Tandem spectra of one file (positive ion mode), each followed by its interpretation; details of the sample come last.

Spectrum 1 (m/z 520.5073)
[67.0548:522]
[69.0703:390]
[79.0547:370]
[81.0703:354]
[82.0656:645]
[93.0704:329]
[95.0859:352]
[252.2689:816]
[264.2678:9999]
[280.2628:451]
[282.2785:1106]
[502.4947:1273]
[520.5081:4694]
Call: Lipid: Cer 18:1;O2/16:0 (C34H67NO3, [M+H-H2O]+). Double-bond positions are not determined. tR 11.1 min.
Peak assignments: 67.0548 C5H7+; 82.0656 C5H8N+; 252.2689 C17H34N+; 264.2678 C18H34N+; 280.2628 C18H34NO+; 282.2785 C18H36NO+; 520.5081 C34H66NO2+ precursor

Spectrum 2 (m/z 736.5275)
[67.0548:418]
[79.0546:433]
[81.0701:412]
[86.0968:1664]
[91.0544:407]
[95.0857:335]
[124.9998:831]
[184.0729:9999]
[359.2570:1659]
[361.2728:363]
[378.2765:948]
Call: ether phosphatidylcholine; PC O-34:6; C42H74NO7P; [M+H]+. Sum composition; the individual chains are not resolved. tR 11.1 min.
Peak assignments: 67.0548 C5H7+; 79.0546 C6H7+; 81.0701 C6H9+; 86.0968 C5H12N+; 91.0544 C7H7+; 124.9998 C2H6O4P+; 184.0729 C5H15NO4P+; 359.2570 C23H35O3+; 378.2765 C19H41NO4P+

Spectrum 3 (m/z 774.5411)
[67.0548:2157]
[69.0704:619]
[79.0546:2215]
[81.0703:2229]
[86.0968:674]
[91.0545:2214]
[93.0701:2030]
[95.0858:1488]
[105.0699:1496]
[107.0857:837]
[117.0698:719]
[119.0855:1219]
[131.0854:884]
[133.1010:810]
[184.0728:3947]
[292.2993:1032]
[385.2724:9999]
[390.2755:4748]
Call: Composition C45H77NO7P+; not identified further. Class: Glycerophospholipids. tR 11.2 min.
Peak assignments: 67.0548 C5H7+; 69.0704 C5H9+; 79.0546 C6H7+; 81.0703 C6H9+; 86.0968 C5H12N+; 91.0545 C7H7+; 93.0701 C7H9+; 95.0858 C7H11+; 105.0699 C8H9+; 107.0857 C8H11+; 117.0698 C9H9+; 119.0855 C9H11+; 131.0854 C10H11+; 133.1010 C10H13+; 184.0728 C5H15NO4P+; 292.2993 C20H38N+; 385.2724 C18H42O6P+; 390.2755 C20H41NO4P+

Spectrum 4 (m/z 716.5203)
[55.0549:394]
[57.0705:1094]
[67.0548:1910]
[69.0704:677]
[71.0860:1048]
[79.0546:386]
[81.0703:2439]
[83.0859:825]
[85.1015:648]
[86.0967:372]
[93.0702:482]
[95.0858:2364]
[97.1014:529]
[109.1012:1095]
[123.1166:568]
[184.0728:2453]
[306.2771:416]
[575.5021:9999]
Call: Composition C39H75NO8P+; not identified further. Class: Glycerophospholipids. tR 11.2 min.
Peak assignments: 57.0705 C4H9+; 67.0548 C5H7+; 69.0704 C5H9+; 71.0860 C5H11+; 81.0703 C6H9+; 83.0859 C6H11+; 85.1015 C6H13+; 93.0702 C7H9+; 95.0858 C7H11+; 97.1014 C7H13+; 109.1012 C8H13+; 123.1166 C9H15+; 184.0728 C5H15NO4P+; 575.5021 C37H67O4+

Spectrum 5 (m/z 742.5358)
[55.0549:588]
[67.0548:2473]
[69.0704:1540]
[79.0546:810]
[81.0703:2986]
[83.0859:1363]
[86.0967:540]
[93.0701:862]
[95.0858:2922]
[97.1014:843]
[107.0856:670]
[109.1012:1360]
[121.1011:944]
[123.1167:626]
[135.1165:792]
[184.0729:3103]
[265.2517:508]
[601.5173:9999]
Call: Composition C41H77NO8P+; not identified further. Class: Glycerophospholipids. tR 11.3 min.
Peak assignments: 55.0549 C4H7+; 67.0548 C5H7+; 69.0704 C5H9+; 79.0546 C6H7+; 81.0703 C6H9+; 83.0859 C6H11+; 86.0967 C5H12N+; 93.0701 C7H9+; 95.0858 C7H11+; 97.1014 C7H13+; 107.0856 C8H11+; 109.1012 C8H13+; 121.1011 C9H13+; 123.1167 C9H15+; 135.1165 C10H15+; 184.0729 C5H15NO4P+; 601.5173 C39H69O4+

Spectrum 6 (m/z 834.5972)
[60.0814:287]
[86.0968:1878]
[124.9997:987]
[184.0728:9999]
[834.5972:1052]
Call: phosphatidylcholine; PC 40:6; C48H84NO8P; [M+H]+. Only the total of carbons and double bonds is known. tR 11.3 min.
Peak assignments: 86.0968 C5H12N+; 124.9997 C2H6O4P+; 184.0728 C5H15NO4P+; 834.5972 C48H85NO8P+ precursor

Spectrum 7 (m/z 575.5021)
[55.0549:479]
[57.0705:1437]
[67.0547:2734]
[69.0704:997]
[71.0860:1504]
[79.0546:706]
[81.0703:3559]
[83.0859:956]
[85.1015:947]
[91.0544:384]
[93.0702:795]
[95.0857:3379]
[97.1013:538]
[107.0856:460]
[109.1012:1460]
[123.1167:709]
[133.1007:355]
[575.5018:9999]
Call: Likely formula C37H68O5 ([M+H-H2O]+, ion C37H67O4+). Class: Glycerolipids. tR 11.3 min.
Peak assignments: 55.0549 C4H7+; 57.0705 C4H9+; 67.0547 C5H7+; 69.0704 C5H9+; 71.0860 C5H11+; 79.0546 C6H7+; 81.0703 C6H9+; 83.0859 C6H11+; 85.1015 C6H13+; 91.0544 C7H7+; 93.0702 C7H9+; 95.0857 C7H11+; 97.1013 C7H13+; 107.0856 C8H11+; 109.1012 C8H13+; 123.1167 C9H15+; 133.1007 C10H13+; 575.5018 C37H67O4+ precursor

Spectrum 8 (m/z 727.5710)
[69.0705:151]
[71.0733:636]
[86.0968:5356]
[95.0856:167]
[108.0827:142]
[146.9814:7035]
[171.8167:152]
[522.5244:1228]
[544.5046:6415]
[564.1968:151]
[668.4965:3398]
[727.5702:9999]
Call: Likely formula C39H81N2O6P ([M+Na]+, ion C39H81N2NaO6P+). tR 11.4 min.
Peak assignments: 86.0968 C5H12N+; 146.9814 C2H5NaO4P+; 522.5244 C34H68NO2+; 544.5046 C34H67NNaO2+; 727.5702 C39H81N2NaO6P+ precursor

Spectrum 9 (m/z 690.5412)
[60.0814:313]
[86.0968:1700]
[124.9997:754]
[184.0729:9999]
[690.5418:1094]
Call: Composition C38H77NO7P+; not identified further. Class: Glycerophospholipids. tR 11.4 min.
Peak assignments: 86.0968 C5H12N+; 124.9997 C2H6O4P+; 184.0729 C5H15NO4P+; 690.5418 C38H77NO7P+ precursor

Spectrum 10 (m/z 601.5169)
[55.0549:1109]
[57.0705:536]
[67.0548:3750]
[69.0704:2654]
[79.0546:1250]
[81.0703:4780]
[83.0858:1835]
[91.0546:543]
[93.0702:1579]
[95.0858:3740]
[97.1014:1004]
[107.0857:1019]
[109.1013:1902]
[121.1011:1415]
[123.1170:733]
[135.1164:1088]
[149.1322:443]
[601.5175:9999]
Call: Composition C39H69O4+; not identified further. Class: Glycerolipids. tR 11.4 min.
Peak assignments: 55.0549 C4H7+; 57.0705 C4H9+; 67.0548 C5H7+; 69.0704 C5H9+; 79.0546 C6H7+; 81.0703 C6H9+; 83.0858 C6H11+; 91.0546 C7H7+; 93.0702 C7H9+; 95.0858 C7H11+; 97.1014 C7H13+; 107.0857 C8H11+; 109.1013 C8H13+; 121.1011 C9H13+; 123.1170 C9H15+; 135.1164 C10H15+; 149.1322 C11H17+; 601.5175 C39H69O4+ precursor

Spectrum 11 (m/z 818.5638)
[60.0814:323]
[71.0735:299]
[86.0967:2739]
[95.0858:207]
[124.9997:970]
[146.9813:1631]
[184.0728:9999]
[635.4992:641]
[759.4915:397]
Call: Composition C45H82NNaO8P+; not identified further. Class: Glycerophospholipids. tR 11.5 min.
Peak assignments: 86.0967 C5H12N+; 146.9813 C2H5NaO4P+

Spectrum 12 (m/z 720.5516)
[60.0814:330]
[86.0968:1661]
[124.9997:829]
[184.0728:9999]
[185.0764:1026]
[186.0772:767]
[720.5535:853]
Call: Level 3: PC 31:0 | C39H78NO8P | [M+H]+. Sum composition; the individual chains are not resolved. tR 11.6 min.
Peak assignments: 86.0968 C5H12N+; 124.9997 C2H6O4P+; 184.0728 C5H15NO4P+; 720.5535 C39H79NO8P+ precursor

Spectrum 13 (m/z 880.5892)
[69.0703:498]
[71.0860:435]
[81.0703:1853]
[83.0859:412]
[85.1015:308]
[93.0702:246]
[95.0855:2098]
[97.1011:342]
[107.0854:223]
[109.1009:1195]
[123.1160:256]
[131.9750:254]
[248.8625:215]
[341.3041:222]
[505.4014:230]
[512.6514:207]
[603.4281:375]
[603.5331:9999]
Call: Level 3: PI 36:2 | C45H83O13P | [M+NH4]+. tR 11.6 min.
Peak assignments: 69.0703 C5H9+; 71.0860 C5H11+; 81.0703 C6H9+; 83.0859 C6H11+; 95.0855 C7H11+; 109.1009 C8H13+; 603.5331 C39H71O4+

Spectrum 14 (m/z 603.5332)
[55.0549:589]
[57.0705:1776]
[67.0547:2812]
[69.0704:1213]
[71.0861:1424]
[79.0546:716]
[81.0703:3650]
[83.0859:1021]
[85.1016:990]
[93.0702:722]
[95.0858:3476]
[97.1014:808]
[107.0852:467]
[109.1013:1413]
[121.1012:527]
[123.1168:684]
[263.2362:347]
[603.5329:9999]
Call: Composition C39H71O4+; not identified further. Class: Glycerolipids. tR 11.6 min.
Peak assignments: 55.0549 C4H7+; 57.0705 C4H9+; 67.0547 C5H7+; 69.0704 C5H9+; 71.0861 C5H11+; 79.0546 C6H7+; 81.0703 C6H9+; 83.0859 C6H11+; 85.1016 C6H13+; 93.0702 C7H9+; 95.0858 C7H11+; 97.1014 C7H13+; 107.0852 C8H11+; 109.1013 C8H13+; 121.1012 C9H13+; 123.1168 C9H15+; 263.2362 C18H31O+; 603.5329 C39H71O4+ precursor

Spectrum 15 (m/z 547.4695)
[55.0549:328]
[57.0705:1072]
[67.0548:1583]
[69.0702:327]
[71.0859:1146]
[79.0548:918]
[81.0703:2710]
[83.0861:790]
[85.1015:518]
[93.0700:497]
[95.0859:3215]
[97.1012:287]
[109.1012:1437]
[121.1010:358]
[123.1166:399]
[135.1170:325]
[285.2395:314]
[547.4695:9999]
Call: Likely formula C35H64O5 ([M+H-H2O]+, ion C35H63O4+). Class: Glycerolipids. tR 11.7 min.
Peak assignments: 55.0549 C4H7+; 57.0705 C4H9+; 67.0548 C5H7+; 69.0702 C5H9+; 71.0859 C5H11+; 79.0548 C6H7+; 81.0703 C6H9+; 83.0861 C6H11+; 85.1015 C6H13+; 93.0700 C7H9+; 95.0859 C7H11+; 97.1012 C7H13+; 109.1012 C8H13+; 121.1010 C9H13+; 123.1166 C9H15+; 135.1170 C10H15+; 547.4695 C35H63O4+ precursor

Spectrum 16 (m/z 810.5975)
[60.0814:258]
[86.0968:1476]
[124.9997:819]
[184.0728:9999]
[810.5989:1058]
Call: phosphatidylcholine; PC 38:4; C46H84NO8P; [M+H]+. tR 11.7 min.
Peak assignments: 86.0968 C5H12N+; 124.9997 C2H6O4P+; 184.0728 C5H15NO4P+; 810.5989 C46H85NO8P+ precursor

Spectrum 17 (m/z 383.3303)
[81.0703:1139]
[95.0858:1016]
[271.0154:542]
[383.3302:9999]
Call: Composition C27H43O+; not identified further. Class: Steroids and steroid derivatives. tR 11.7 min.
Chance of each structure for C27H42O [M+H]+: 3,5-cholestadien-7-one, CC(C)CCCC(C)C1CCC2C3C(=O)C=C4C=CCCC4(C)C3CCC12C (40%); CC(C)CCCC(C)C1CCC2C3C(C=O)=C4C=CCCC4(C)C3CCC12C (10%); CC(C)CCCC(C)C1CCC2C3CCC4=CC=CC(=O)C4(C)C3CCC12C (4%); other (46%)
Peak assignments: 81.0703 C6H9+; 95.0858 C7H11+; 383.3302 C27H43O+ precursor

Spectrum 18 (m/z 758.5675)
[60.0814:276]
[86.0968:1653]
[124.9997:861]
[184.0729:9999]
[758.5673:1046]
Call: PC 34:2, C42H80NO8P, [M+H]+; phosphatidylcholine by its class-specific fragments. Only the total of carbons and double bonds is known. tR 11.7 min.
Peak assignments: 86.0968 C5H12N+; 124.9997 C2H6O4P+; 184.0729 C5H15NO4P+; 758.5673 C42H81NO8P+ precursor

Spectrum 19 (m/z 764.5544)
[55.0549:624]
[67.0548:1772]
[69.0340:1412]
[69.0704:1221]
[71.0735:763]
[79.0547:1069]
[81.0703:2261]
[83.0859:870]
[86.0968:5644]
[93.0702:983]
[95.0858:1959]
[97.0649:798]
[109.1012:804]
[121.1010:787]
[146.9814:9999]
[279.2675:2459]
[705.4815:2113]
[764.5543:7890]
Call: Composition C42H80NNaO7P+; not identified further. Class: Glycerophospholipids. tR 11.7 min.
Peak assignments: 55.0549 C4H7+; 67.0548 C5H7+; 69.0340 C4H5O+; 69.0704 C5H9+; 79.0547 C6H7+; 81.0703 C6H9+; 83.0859 C6H11+; 86.0968 C5H12N+; 93.0702 C7H9+; 95.0858 C7H11+; 97.0649 C6H9O+; 109.1012 C8H13+; 121.1010 C9H13+; 146.9814 C2H5NaO4P+; 279.2675 C19H35O+; 705.4815 C39H71NaO7P+ loss of C3H9N; 764.5543 C42H80NNaO7P+ precursor

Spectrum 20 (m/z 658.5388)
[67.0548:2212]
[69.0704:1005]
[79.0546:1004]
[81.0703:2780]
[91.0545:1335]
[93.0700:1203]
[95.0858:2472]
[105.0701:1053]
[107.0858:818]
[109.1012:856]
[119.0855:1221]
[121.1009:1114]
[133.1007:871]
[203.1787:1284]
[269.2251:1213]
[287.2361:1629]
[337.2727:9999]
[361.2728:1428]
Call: Lipid: DG 18:2_20:4 (C41H68O5, [M+NH4]+). Chain lengths come from the fragments; sn-positions and double-bond positions are open. tR 11.7 min.
Peak assignments: 67.0548 C5H7+; 69.0704 C5H9+; 79.0546 C6H7+; 81.0703 C6H9+; 91.0545 C7H7+; 93.0700 C7H9+; 95.0858 C7H11+; 105.0701 C8H9+; 107.0858 C8H11+; 109.1012 C8H13+; 119.0855 C9H11+; 121.1009 C9H13+; 133.1007 C10H13+; 203.1787 C15H23+; 287.2361 C20H31O+; 337.2727 C21H37O3+; 361.2728 C23H37O3+

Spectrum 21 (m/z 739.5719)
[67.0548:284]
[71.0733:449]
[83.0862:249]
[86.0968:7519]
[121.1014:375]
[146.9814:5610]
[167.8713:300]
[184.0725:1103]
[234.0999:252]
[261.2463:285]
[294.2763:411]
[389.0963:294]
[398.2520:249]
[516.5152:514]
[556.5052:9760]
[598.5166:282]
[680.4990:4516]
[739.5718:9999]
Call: Likely formula C40H81N2O6P ([M+Na]+, ion C40H81N2NaO6P+). Class: Sphingolipids. tR 11.7 min.
Peak assignments: 86.0968 C5H12N+; 146.9814 C2H5NaO4P+; 294.2763 C17H37NNaO+; 516.5152 C35H66NO+; 556.5052 C35H67NNaO2+; 680.4990 C37H72NNaO6P+ loss of C3H9N; 739.5718 C40H81N2NaO6P+ precursor

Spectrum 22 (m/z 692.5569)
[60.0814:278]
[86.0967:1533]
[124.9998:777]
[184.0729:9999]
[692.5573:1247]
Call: [M+H]+ of PC O-30:0, C38H78NO7P (rule-based lipid annotation). Only the total of carbons and double bonds is known. tR 11.8 min.
Peak assignments: 86.0967 C5H12N+; 124.9998 C2H6O4P+; 184.0729 C5H15NO4P+; 692.5573 C38H79NO7P+ precursor

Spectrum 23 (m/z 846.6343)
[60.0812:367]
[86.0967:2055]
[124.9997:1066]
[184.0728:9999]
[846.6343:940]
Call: [M+H]+ of PC O-42:7, C50H88NO7P (rule-based lipid annotation). tR 11.8 min.
Peak assignments: 86.0967 C5H12N+; 124.9997 C2H6O4P+; 184.0728 C5H15NO4P+; 846.6343 C50H89NO7P+ precursor

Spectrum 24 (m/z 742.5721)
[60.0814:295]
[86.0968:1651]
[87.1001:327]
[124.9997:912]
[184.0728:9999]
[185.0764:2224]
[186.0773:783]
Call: Level 3: PC O-34:3 | C42H80NO7P | [M+H]+. Sum composition; the individual chains are not resolved. tR 11.8 min.
Peak assignments: 86.0968 C5H12N+; 124.9997 C2H6O4P+; 184.0728 C5H15NO4P+

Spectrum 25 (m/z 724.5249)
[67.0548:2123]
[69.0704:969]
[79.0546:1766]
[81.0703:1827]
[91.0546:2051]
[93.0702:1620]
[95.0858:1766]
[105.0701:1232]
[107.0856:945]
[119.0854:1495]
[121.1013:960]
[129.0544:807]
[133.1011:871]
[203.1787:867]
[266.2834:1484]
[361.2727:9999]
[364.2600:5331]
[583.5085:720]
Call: Lipid PE O-36:5 (C41H74NO7P, [M+H]+); chains and positions are not fixed. tR 11.9 min.
Peak assignments: 67.0548 C5H7+; 69.0704 C5H9+; 79.0546 C6H7+; 81.0703 C6H9+; 91.0546 C7H7+; 93.0702 C7H9+; 95.0858 C7H11+; 105.0701 C8H9+; 107.0856 C8H11+; 119.0854 C9H11+; 121.1013 C9H13+; 129.0544 C6H9O3+; 133.1011 C10H13+; 203.1787 C15H23+; 266.2834 C18H36N+; 361.2727 C23H37O3+; 364.2600 C18H39NO4P+; 583.5085 C39H67O3+

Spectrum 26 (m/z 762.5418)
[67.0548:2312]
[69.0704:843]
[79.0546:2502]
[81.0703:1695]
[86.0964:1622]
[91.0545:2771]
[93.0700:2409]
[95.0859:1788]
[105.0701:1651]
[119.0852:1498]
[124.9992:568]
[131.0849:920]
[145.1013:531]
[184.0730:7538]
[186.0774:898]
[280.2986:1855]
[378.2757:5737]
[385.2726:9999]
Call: Level 3: PC O-36:7 | C44H76NO7P | [M+H]+. tR 11.9 min.
Peak assignments: 67.0548 C5H7+; 69.0704 C5H9+; 79.0546 C6H7+; 81.0703 C6H9+; 86.0964 C5H12N+; 91.0545 C7H7+; 93.0700 C7H9+; 95.0859 C7H11+; 105.0701 C8H9+; 119.0852 C9H11+; 124.9992 C2H6O4P+; 131.0849 C10H11+; 145.1013 C11H13+; 184.0730 C5H15NO4P+; 378.2757 C19H41NO4P+

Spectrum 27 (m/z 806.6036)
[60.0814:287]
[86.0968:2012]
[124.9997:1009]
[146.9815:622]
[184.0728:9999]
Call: Likely formula C47H84NO7P ([M+H]+, ion C47H85NO7P+). Class: Glycerophospholipids. tR 11.9 min.
Peak assignments: 86.0968 C5H12N+; 124.9997 C2H6O4P+; 184.0728 C5H15NO4P+

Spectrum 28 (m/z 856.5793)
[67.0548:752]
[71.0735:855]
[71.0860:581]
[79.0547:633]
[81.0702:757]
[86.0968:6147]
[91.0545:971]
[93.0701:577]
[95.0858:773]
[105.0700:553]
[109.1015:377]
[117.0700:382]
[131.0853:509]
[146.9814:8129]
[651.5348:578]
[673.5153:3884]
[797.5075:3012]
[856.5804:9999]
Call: Likely formula C48H84NO8P ([M+Na]+, ion C48H84NNaO8P+). Class: Glycerophospholipids. tR 12.0 min.
Peak assignments: 67.0548 C5H7+; 71.0860 C5H11+; 79.0547 C6H7+; 81.0702 C6H9+; 86.0968 C5H12N+; 91.0545 C7H7+; 93.0701 C7H9+; 95.0858 C7H11+; 105.0700 C8H9+; 109.1015 C8H13+; 117.0700 C9H9+; 131.0853 C10H11+; 146.9814 C2H5NaO4P+; 797.5075 C45H75NaO8P+ loss of C3H9N; 856.5804 C48H84NNaO8P+ precursor

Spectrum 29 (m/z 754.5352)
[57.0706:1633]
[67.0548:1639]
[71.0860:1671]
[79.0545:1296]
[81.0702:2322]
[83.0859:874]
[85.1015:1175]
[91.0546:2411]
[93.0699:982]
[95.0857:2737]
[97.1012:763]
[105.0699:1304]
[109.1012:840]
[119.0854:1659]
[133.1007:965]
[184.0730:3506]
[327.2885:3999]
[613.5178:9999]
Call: Composition C42H77NO8P+; not identified further. Class: Glycerophospholipids. tR 12.0 min.
Peak assignments: 57.0706 C4H9+; 67.0548 C5H7+; 71.0860 C5H11+; 79.0545 C6H7+; 81.0702 C6H9+; 83.0859 C6H11+; 85.1015 C6H13+; 91.0546 C7H7+; 93.0699 C7H9+; 95.0857 C7H11+; 97.1012 C7H13+; 105.0699 C8H9+; 109.1012 C8H13+; 119.0854 C9H11+; 133.1007 C10H13+; 184.0730 C5H15NO4P+; 327.2885 C20H39O3+; 613.5178 C40H69O4+

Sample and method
Organism: Homo sapiens
Acquired on: Q-Exactive HF
Time: before training
Treatment: before mindfulness training (control)
Data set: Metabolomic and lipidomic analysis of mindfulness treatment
